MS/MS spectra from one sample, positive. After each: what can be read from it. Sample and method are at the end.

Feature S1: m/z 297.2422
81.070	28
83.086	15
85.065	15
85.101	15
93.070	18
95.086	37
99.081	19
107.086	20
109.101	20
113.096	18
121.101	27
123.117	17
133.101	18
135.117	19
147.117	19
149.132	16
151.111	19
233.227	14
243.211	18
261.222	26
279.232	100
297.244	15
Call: Ion formula C18H33O3+; adduct and structure open. Elutes at 10.6 min.
Peaks: 81.070 = C6H9+ | 83.086 = C6H11+ | 85.065 = C5H9O+ | 85.101 = C6H13+ | 93.070 = C7H9+ | 95.086 = C7H11+ | 99.081 = C6H11O+ | 107.086 = C8H11+ | 109.101 = C8H13+ | 113.096 = C7H13O+ | 121.101 = C9H13+ | 123.117 = C9H15+ | 133.101 = C10H13+ | 135.117 = C10H15+ | 147.117 = C11H15+ | 149.132 = C11H17+ | 151.111 = C10H15O+ | 233.227 = C17H29+ (loss of CH2O2 + H2O) | 243.211 = C18H27+ (loss of 3 H2O) | 261.222 = C18H29O+ (loss of 2 H2O) | 279.232 = C18H31O2+ (loss of H2O) | 297.244 = C18H33O3+ precursor

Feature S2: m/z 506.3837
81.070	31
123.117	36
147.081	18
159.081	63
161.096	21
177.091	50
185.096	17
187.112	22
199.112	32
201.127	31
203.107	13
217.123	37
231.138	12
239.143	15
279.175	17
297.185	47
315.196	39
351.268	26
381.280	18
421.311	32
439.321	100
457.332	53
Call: C30H52NO5+; most likely C30H48O5 as [M+NH4]+. No structure assigned. Elutes at 10.6 min.
Peaks: 81.070 = C6H9+ | 123.117 = C9H15+ | 147.081 = C10H11O+ | 159.081 = C11H11O+ | 161.096 = C11H13O+ | 177.091 = C11H13O2+ | 185.096 = C13H13O+ | 187.112 = C13H15O+ | 199.112 = C14H15O+ | 201.127 = C14H17O+ | 203.107 = C13H15O2+ | 217.123 = C14H17O2+ | 231.138 = C15H19O2+ | 239.143 = C17H19O+ | 421.311 = C29H41O2+ (loss of CH11NO3) | 439.321 = C29H43O3+ (loss of CH9NO2) | 457.332 = C29H45O4+ (loss of CH7NO)

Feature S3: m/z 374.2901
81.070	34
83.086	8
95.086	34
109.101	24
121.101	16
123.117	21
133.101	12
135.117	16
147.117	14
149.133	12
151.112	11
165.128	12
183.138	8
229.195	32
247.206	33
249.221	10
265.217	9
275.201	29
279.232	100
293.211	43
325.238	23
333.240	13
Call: C20H40NO5+; most likely C20H36O5 as [M+NH4]+. No structure assigned. Elutes at 10.7 min.
Peaks: 81.070 = C6H9+ | 83.086 = C6H11+ | 95.086 = C7H11+ | 109.101 = C8H13+ | 121.101 = C9H13+ | 123.117 = C9H15+ | 133.101 = C10H13+ | 135.117 = C10H15+ | 147.117 = C11H15+ | 149.133 = C11H17+ | 151.112 = C10H15O+ | 165.128 = C11H17O+ | 183.138 = C11H19O2+ | 229.195 = C17H25+ | 247.206 = C17H27O+ | 249.221 = C17H29O+ | 265.217 = C17H29O2+ | 275.201 = C18H27O2+ (loss of C2H13NO3) | 279.232 = C18H31O2+ (loss of C2H9NO3) | 293.211 = C18H29O3+ (loss of C2H11NO2) | 325.238 = C19H33O4+ (loss of CH7NO)

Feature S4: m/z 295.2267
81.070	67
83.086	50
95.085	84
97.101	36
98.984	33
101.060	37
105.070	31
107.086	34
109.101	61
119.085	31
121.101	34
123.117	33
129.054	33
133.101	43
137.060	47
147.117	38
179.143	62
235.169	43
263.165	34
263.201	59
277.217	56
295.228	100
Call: Ion formula C18H31O3+; adduct and structure open. Elutes at 10.7 min.
Peaks: 81.070 = C6H9+ | 83.086 = C6H11+ | 95.085 = C7H11+ | 97.101 = C7H13+ | 101.060 = C5H9O2+ | 105.070 = C8H9+ | 107.086 = C8H11+ | 109.101 = C8H13+ | 119.085 = C9H11+ | 121.101 = C9H13+ | 123.117 = C9H15+ | 129.054 = C6H9O3+ | 133.101 = C10H13+ | 137.060 = C8H9O2+ | 147.117 = C11H15+ | 179.143 = C12H19O+ | 235.169 = C15H23O2+ (loss of C3H8O) | 263.201 = C17H27O2+ (loss of CH4O) | 277.217 = C18H29O2+ (loss of H2O) | 295.228 = C18H31O3+ precursor

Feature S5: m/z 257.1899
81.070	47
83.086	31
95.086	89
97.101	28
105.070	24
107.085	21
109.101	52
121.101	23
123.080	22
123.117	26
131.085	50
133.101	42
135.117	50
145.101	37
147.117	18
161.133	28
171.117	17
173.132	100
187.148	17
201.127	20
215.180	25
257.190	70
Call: Ion formula C18H25O+; adduct and structure open. Elutes at 10.7 min.
Peaks: 81.070 = C6H9+ | 83.086 = C6H11+ | 95.086 = C7H11+ | 97.101 = C7H13+ | 105.070 = C8H9+ | 107.085 = C8H11+ | 109.101 = C8H13+ | 121.101 = C9H13+ | 123.080 = C8H11O+ | 123.117 = C9H15+ | 131.085 = C10H11+ | 133.101 = C10H13+ | 135.117 = C10H15+ | 145.101 = C11H13+ | 147.117 = C11H15+ | 161.133 = C12H17+ (loss of C6H8O) | 171.117 = C13H15+ (loss of C5H10O) | 173.132 = C13H17+ (loss of C5H8O) | 187.148 = C14H19+ (loss of C4H6O) | 201.127 = C14H17O+ (loss of C4H8) | 215.180 = C16H23+ (loss of C2H2O) | 257.190 = C18H25O+ precursor

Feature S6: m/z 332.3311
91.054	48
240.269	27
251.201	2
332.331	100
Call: Ion formula C23H42N+; adduct and structure open. Likely class: Benzene and substituted derivatives. Elutes at 10.7 min.
Peaks: 91.054 = C7H7+ | 240.269 = C16H34N+ (loss of C7H8) | 332.331 = C23H42N+ precursor

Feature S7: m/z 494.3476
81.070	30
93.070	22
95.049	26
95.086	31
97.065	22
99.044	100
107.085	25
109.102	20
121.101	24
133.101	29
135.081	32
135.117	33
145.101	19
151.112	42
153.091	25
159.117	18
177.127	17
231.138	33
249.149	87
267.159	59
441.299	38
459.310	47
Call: Ion formula C28H48NO6+; adduct and structure open. Elutes at 10.7 min.
Peaks: 81.070 = C6H9+ | 93.070 = C7H9+ | 95.049 = C6H7O+ | 95.086 = C7H11+ | 97.065 = C6H9O+ | 99.044 = C5H7O2+ | 107.085 = C8H11+ | 109.102 = C8H13+ | 121.101 = C9H13+ | 133.101 = C10H13+ | 135.081 = C9H11O+ | 135.117 = C10H15+ | 145.101 = C11H13+ | 151.112 = C10H15O+ | 153.091 = C9H13O2+ | 159.117 = C12H15+ | 177.127 = C12H17O+ | 231.138 = C15H19O2+ | 249.149 = C15H21O3+ | 267.159 = C15H23O4+ | 441.299 = C28H41O4+ (loss of 2 H2O + NH3) | 459.310 = C28H43O5+ (loss of H2O + NH3)

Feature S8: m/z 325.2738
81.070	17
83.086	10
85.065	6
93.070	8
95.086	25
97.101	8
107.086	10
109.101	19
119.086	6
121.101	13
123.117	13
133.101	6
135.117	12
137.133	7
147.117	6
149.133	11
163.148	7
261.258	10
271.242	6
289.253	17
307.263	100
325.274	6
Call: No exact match. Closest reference: FA 18:2;O ([M+H]+ 297.2424), shifted by +28.0313 (+C2H4). 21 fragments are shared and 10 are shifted. That gives C20H36O3 ([M+H]+). Treat the relationship as a lead only. Elutes at 10.8 min.
Peaks: 81.070 = C6H9+ | 83.086 = C6H11+ | 93.070 = C7H9+ | 95.086 = C7H11+ | 97.101 = C7H13+ | 107.086 = C8H11+ | 109.101 = C8H13+ | 119.086 = C9H11+ | 121.101 = C9H13+ | 123.117 = C9H15+ | 133.101 = C10H13+ | 135.117 = C10H15+ | 137.133 = C10H17+ | 147.117 = C11H15+ | 149.133 = C11H17+ | 163.148 = C12H19+ | 261.258 = C19H33+ (loss of CH2O2 + H2O) | 271.242 = C20H31+ (loss of 3 H2O) | 289.253 = C20H33O+ (loss of 2 H2O) | 307.263 = C20H35O2+ (loss of H2O) | 325.274 = C20H37O3+ precursor

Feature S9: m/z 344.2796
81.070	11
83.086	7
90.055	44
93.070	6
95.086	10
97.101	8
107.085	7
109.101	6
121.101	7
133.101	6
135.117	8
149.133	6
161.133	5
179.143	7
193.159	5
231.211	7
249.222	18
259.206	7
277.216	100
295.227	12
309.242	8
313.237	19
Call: Ion formula C19H38NO4+; adduct and structure open. Elutes at 10.8 min.
Peaks: 81.070 = C6H9+ | 83.086 = C6H11+ | 93.070 = C7H9+ | 95.086 = C7H11+ | 97.101 = C7H13+ | 107.085 = C8H11+ | 109.101 = C8H13+ | 121.101 = C9H13+ | 133.101 = C10H13+ | 135.117 = C10H15+ | 149.133 = C11H17+ | 161.133 = C12H17+ | 179.143 = C12H19O+ | 231.211 = C17H27+ | 249.222 = C17H29O+ (loss of C2H9NO3) | 259.206 = C18H27O+ (loss of CH11NO3) | 277.216 = C18H29O2+ (loss of CH9NO2) | 295.227 = C18H31O3+ (loss of CH7NO) | 309.242 = C19H33O3+ (loss of H2O + NH3) | 313.237 = C18H33O4+ (loss of CH5N)

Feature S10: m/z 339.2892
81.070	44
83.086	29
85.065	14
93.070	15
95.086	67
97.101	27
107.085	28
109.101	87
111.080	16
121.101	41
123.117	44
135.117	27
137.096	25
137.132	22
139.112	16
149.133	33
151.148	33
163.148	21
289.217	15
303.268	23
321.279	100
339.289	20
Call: Level 3: related to FA 18:2, with +C3H6O (+58.0419 Da). 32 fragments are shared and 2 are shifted. Formula C21H38O3, [M+H]+. Treat the relationship as a lead only. Elutes at 10.8 min.
Peaks: 81.070 = C6H9+ | 83.086 = C6H11+ | 93.070 = C7H9+ | 95.086 = C7H11+ | 97.101 = C7H13+ | 107.085 = C8H11+ | 109.101 = C8H13+ | 111.080 = C7H11O+ | 121.101 = C9H13+ | 123.117 = C9H15+ | 135.117 = C10H15+ | 137.096 = C9H13O+ | 137.132 = C10H17+ | 139.112 = C9H15O+ | 149.133 = C11H17+ | 151.148 = C11H19+ | 163.148 = C12H19+ | 303.268 = C21H35O+ (loss of 2 H2O) | 321.279 = C21H37O2+ (loss of H2O) | 339.289 = C21H39O3+ precursor

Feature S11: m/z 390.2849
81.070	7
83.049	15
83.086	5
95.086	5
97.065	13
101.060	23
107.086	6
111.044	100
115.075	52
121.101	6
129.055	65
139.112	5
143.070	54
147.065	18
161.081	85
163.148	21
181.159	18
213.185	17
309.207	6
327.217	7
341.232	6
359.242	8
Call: C20H40NO6+; most likely C20H36O6 as [M+NH4]+. No structure assigned. Likely class: Fatty Acyls. Elutes at 10.8 min.
Peaks: 81.070 = C6H9+ | 83.049 = C5H7O+ | 83.086 = C6H11+ | 95.086 = C7H11+ | 97.065 = C6H9O+ | 101.060 = C5H9O2+ | 107.086 = C8H11+ | 111.044 = C6H7O2+ | 115.075 = C6H11O2+ | 121.101 = C9H13+ | 129.055 = C6H9O3+ | 139.112 = C9H15O+ | 143.070 = C7H11O3+ | 147.065 = C6H11O4+ | 161.081 = C7H13O4+ | 163.148 = C12H19+ | 181.159 = C12H21O+ | 213.185 = C13H25O2+ | 309.207 = C18H29O4+ (loss of C2H11NO2) | 327.217 = C18H31O5+ (loss of C2H9NO) | 341.232 = C19H33O5+ (loss of CH7NO) | 359.242 = C19H35O6+ (loss of CH5N)

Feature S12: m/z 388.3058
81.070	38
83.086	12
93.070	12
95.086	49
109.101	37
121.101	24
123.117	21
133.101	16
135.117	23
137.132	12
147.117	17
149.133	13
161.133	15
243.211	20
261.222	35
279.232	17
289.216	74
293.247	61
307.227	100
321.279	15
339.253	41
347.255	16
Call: C21H42NO5+; most likely C21H38O5 as [M+NH4]+. No structure assigned. Elutes at 10.8 min.
Peaks: 81.070 = C6H9+ | 83.086 = C6H11+ | 93.070 = C7H9+ | 95.086 = C7H11+ | 109.101 = C8H13+ | 121.101 = C9H13+ | 123.117 = C9H15+ | 133.101 = C10H13+ | 135.117 = C10H15+ | 137.132 = C10H17+ | 147.117 = C11H15+ | 149.133 = C11H17+ | 161.133 = C12H17+ | 243.211 = C18H27+ | 261.222 = C18H29O+ | 279.232 = C18H31O2+ | 289.216 = C19H29O2+ (loss of C2H13NO3) | 293.247 = C19H33O2+ (loss of C2H9NO3) | 307.227 = C19H31O3+ (loss of C2H11NO2) | 339.253 = C20H35O4+ (loss of CH7NO)

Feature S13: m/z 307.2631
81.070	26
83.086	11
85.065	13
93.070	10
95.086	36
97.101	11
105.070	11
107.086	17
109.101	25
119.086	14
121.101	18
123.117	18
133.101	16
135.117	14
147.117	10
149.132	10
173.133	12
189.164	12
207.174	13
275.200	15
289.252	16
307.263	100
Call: Ion formula C20H35O2+; adduct and structure open. Possibly an in-source product of S8. Elutes at 10.8 min.
Peaks: 81.070 = C6H9+ | 83.086 = C6H11+ | 85.065 = C5H9O+ | 93.070 = C7H9+ | 95.086 = C7H11+ | 97.101 = C7H13+ | 105.070 = C8H9+ | 107.086 = C8H11+ | 109.101 = C8H13+ | 119.086 = C9H11+ | 121.101 = C9H13+ | 123.117 = C9H15+ | 133.101 = C10H13+ | 135.117 = C10H15+ | 147.117 = C11H15+ | 149.132 = C11H17+ | 189.164 = C14H21+ | 207.174 = C14H23O+ | 307.263 = C20H35O2+ precursor

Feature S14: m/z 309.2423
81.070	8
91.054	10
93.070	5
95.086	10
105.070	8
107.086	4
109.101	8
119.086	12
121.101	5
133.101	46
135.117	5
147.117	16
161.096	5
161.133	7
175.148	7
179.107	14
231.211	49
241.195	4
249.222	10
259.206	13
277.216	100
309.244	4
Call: Ion formula C19H33O3+; adduct and structure open. Elutes at 10.9 min.
Peaks: 81.070 = C6H9+ | 91.054 = C7H7+ | 93.070 = C7H9+ | 95.086 = C7H11+ | 105.070 = C8H9+ | 107.086 = C8H11+ | 109.101 = C8H13+ | 119.086 = C9H11+ | 121.101 = C9H13+ | 133.101 = C10H13+ | 135.117 = C10H15+ | 147.117 = C11H15+ | 161.096 = C11H13O+ | 161.133 = C12H17+ | 175.148 = C13H19+ | 179.107 = C11H15O2+ | 231.211 = C17H27+ (loss of C2H6O3) | 241.195 = C18H25+ (loss of CH8O3) | 249.222 = C17H29O+ (loss of C2H4O2) | 259.206 = C18H27O+ (loss of CH6O2) | 277.216 = C18H29O2+ (loss of CH4O) | 309.244 = C19H33O3+ precursor

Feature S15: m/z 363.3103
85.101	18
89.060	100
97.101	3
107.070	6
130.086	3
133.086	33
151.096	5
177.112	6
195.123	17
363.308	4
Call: Ion formula C20H43O5+; adduct and structure open. Elutes at 10.9 min.
Peaks: 85.101 = C6H13+ | 107.070 = C4H11O3+ | 151.096 = C6H15O4+ | 195.123 = C8H19O5+ | 363.308 = C20H43O5+ precursor

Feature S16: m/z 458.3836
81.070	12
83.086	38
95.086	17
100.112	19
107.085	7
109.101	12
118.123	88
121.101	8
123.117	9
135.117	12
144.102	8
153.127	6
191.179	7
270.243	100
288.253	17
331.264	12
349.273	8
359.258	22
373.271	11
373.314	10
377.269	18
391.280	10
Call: C26H52NO5+; most likely C26H51NO5 as [M+H]+. No structure assigned. Elutes at 11.0 min.
Peaks: 81.070 = C6H9+ | 83.086 = C6H11+ | 95.086 = C7H11+ | 100.112 = C6H14N+ | 107.085 = C8H11+ | 109.101 = C8H13+ | 118.123 = C6H16NO+ | 121.101 = C9H13+ | 123.117 = C9H15+ | 135.117 = C10H15+ | 144.102 = C7H14NO2+ | 153.127 = C10H17O+ | 191.179 = C14H23+ | 270.243 = C16H32NO2+ | 288.253 = C16H34NO3+

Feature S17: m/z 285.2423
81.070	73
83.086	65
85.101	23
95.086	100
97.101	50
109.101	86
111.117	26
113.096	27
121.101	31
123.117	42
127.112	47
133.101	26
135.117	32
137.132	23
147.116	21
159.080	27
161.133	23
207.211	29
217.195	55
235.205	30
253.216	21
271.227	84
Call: C17H33O3+; most likely C17H32O3 as [M+H]+. No structure assigned. Elutes at 11.0 min.
Chance of each structure for C17H32O3 [M+H]+: methyl 12-oxohexadecanoate, CCCCC(=O)CCCCCCCCCCC(=O)OC 0.10 | methyl 11-oxohexadecanoate, CCCCCC(=O)CCCCCCCCCC(=O)OC 0.03 | none of these 0.87
Peaks: 81.070 = C6H9+ | 83.086 = C6H11+ | 85.101 = C6H13+ | 95.086 = C7H11+ | 97.101 = C7H13+ | 109.101 = C8H13+ | 111.117 = C8H15+ | 113.096 = C7H13O+ | 121.101 = C9H13+ | 123.117 = C9H15+ | 127.112 = C8H15O+ | 133.101 = C10H13+ | 135.117 = C10H15+ | 137.132 = C10H17+ | 147.116 = C11H15+ | 207.211 = C15H27+ (loss of C2H6O3) | 217.195 = C16H25+ (loss of CH8O3) | 235.205 = C16H27O+ (loss of CH6O2) | 253.216 = C16H29O2+ (loss of CH4O) | 271.227 = C16H31O3+ (loss of CH2)

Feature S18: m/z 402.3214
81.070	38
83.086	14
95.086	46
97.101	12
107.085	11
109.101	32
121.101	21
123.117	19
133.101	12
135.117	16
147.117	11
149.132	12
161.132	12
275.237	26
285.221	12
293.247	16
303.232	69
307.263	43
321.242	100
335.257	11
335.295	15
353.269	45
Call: Ion formula C22H44NO5+; adduct and structure open. Elutes at 11.0 min.
Peaks: 81.070 = C6H9+ | 83.086 = C6H11+ | 95.086 = C7H11+ | 97.101 = C7H13+ | 107.085 = C8H11+ | 109.101 = C8H13+ | 121.101 = C9H13+ | 123.117 = C9H15+ | 133.101 = C10H13+ | 135.117 = C10H15+ | 147.117 = C11H15+ | 149.132 = C11H17+ | 161.132 = C12H17+ | 275.237 = C19H31O+ | 285.221 = C20H29O+ | 293.247 = C19H33O2+ | 303.232 = C20H31O2+ (loss of C2H13NO3) | 307.263 = C20H35O2+ (loss of C2H9NO3) | 321.242 = C20H33O3+ (loss of C2H11NO2) | 335.257 = C21H35O3+ (loss of CH9NO2) | 353.269 = C21H37O4+ (loss of CH7NO)

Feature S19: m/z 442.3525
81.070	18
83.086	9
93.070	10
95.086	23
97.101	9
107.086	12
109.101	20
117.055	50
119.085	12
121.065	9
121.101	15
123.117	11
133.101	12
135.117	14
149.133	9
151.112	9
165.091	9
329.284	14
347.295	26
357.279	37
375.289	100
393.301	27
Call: Ion formula C25H48NO5+; adduct and structure open. Elutes at 11.0 min.
Peaks: 81.070 = C6H9+ | 83.086 = C6H11+ | 93.070 = C7H9+ | 95.086 = C7H11+ | 97.101 = C7H13+ | 107.086 = C8H11+ | 109.101 = C8H13+ | 117.055 = C5H9O3+ | 119.085 = C9H11+ | 121.065 = C8H9O+ | 121.101 = C9H13+ | 123.117 = C9H15+ | 133.101 = C10H13+ | 135.117 = C10H15+ | 149.133 = C11H17+ | 151.112 = C10H15O+ | 165.091 = C10H13O2+ | 329.284 = C23H37O+ | 347.295 = C23H39O2+ (loss of C2H9NO3) | 357.279 = C24H37O2+ (loss of CH11NO3) | 375.289 = C24H39O3+ (loss of CH9NO2) | 393.301 = C24H41O4+ (loss of CH7NO)

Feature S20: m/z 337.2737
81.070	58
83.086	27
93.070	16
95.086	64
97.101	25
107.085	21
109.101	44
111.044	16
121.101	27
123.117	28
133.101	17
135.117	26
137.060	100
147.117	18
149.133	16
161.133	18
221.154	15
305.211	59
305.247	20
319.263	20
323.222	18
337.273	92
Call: Ion formula C21H37O3+; adduct and structure open. Elutes at 11.0 min.
Peaks: 81.070 = C6H9+ | 83.086 = C6H11+ | 93.070 = C7H9+ | 95.086 = C7H11+ | 97.101 = C7H13+ | 107.085 = C8H11+ | 109.101 = C8H13+ | 111.044 = C6H7O2+ | 121.101 = C9H13+ | 123.117 = C9H15+ | 133.101 = C10H13+ | 135.117 = C10H15+ | 137.060 = C8H9O2+ | 147.117 = C11H15+ | 149.133 = C11H17+ | 161.133 = C12H17+ | 221.154 = C14H21O2+ | 305.247 = C20H33O2+ (loss of CH4O) | 319.263 = C21H35O2+ (loss of H2O) | 337.273 = C21H37O3+ precursor

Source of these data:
Source given for the study: environmental samples
Mass spectrometer: Q Exactive
Sample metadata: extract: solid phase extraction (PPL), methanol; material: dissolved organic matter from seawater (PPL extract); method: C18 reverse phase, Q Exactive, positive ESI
Dataset: Lab ETNP 2017 and 2018
Keywords: DOM, marine metabolomes
